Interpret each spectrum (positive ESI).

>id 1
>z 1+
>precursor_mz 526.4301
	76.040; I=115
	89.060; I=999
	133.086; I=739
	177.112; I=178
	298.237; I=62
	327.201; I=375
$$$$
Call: C27H60NO8+; most likely C27H56O8 as [M+NH4]+. No structure assigned. Likely class: Organooxygen compounds. Confidence 0.96. Retention 660 s.
Candidates for C27H56O8 [M+NH4]+, with the chance of each: CCCCCCCCCCCCCOCCOCCOCCOCCOCCOCCOCCO, p=19%; CCCCCCCCCCCC(C)OCCOCCOCCOCCOCCOCCOCCO (in silico), p=10%; something else, p=71%

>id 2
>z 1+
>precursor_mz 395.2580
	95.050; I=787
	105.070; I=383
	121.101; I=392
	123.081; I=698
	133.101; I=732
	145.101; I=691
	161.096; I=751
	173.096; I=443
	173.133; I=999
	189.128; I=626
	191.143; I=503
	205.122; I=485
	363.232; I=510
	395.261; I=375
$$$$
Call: Tentative composition C26H35O3+. Confidence 0.82. Retention 651 s.
Annotated peaks: 395.261 = C26H35O3+ (precursor); 363.232 = C25H31O2+ loss of CH4O; 205.122 = C13H17O2+ loss of C13H18O; 191.143 = C13H19O+; 189.128 = C13H17O+; 173.133 = C13H17+; 173.096 = C12H13O+; 161.096 = C11H13O+; 123.081 = C8H11O+; 105.070 = C8H9+; 95.050 = C6H7O+

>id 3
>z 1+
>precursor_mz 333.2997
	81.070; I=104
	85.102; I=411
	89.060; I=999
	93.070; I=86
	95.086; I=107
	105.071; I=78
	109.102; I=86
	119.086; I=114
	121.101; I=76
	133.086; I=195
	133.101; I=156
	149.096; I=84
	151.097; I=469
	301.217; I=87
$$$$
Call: C19H41O4+; most likely C19H40O4 as [M+H]+. No structure assigned. Likely class: Organooxygen compounds. Confidence 0.95. Retention 657 s.
Annotated peaks: 151.097 = C6H15O4+ loss of C13H26; 119.086 = C9H11+; 109.102 = C8H13+; 105.071 = C8H9+; 95.086 = C7H11+; 93.070 = C7H9+; 85.102 = C6H13+; 81.070 = C6H9+
Candidates for C19H40O4 [M+H]+, with the chance of each: 2-[2-(2-tridecoxyethoxy)ethoxy]ethanol, CCCCCCCCCCCCCOCCOCCOCCO, p=51%; something else, p=49%

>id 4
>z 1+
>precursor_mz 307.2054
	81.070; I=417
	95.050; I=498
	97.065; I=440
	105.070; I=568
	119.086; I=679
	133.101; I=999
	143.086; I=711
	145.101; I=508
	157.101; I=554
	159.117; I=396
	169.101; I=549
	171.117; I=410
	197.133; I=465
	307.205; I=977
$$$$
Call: Tentative composition C22H27O+. Confidence 0.81. Retention 658 s.
Annotated peaks: 307.205 = C22H27O+ (precursor); 197.133 = C15H17+ loss of C7H10O; 171.117 = C13H15+ loss of C9H12O; 169.101 = C13H13+ loss of C9H14O; 159.117 = C12H15+ loss of C10H12O; 157.101 = C12H13+ loss of C10H14O; 143.086 = C11H11+ loss of C11H16O; 119.086 = C9H11+ loss of C13H16O; 105.070 = C8H9+; 97.065 = C6H9O+; 95.050 = C6H7O+; 81.070 = C6H9+

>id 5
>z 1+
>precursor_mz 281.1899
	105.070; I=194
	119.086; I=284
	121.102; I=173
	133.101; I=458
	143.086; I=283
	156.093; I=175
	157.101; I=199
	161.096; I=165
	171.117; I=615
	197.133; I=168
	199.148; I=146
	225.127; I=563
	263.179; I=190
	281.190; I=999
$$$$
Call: Ion formula C20H25O+; adduct and structure open. Confidence 1.00. Retention 645 s.
Annotated peaks: 281.190 = C20H25O+ (precursor); 225.127 = C16H17O+ loss of C4H8; 199.148 = C15H19+ loss of C5H6O; 197.133 = C15H17+ loss of C5H8O; 171.117 = C13H15+ loss of C7H10O; 161.096 = C11H13O+ loss of C9H12; 157.101 = C12H13+ loss of C8H12O; 156.093 = C12H12+•; 143.086 = C11H11+ loss of C9H14O; 119.086 = C9H11+ loss of C11H14O; 105.070 = C8H9+ loss of C12H16O

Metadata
Source given for the study: environmental samples
Instrument: Q Exactive
Preparation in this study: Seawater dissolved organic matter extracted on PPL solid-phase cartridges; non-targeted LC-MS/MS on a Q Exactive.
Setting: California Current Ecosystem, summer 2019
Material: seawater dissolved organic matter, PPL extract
Extract: PPL solid-phase extraction
Data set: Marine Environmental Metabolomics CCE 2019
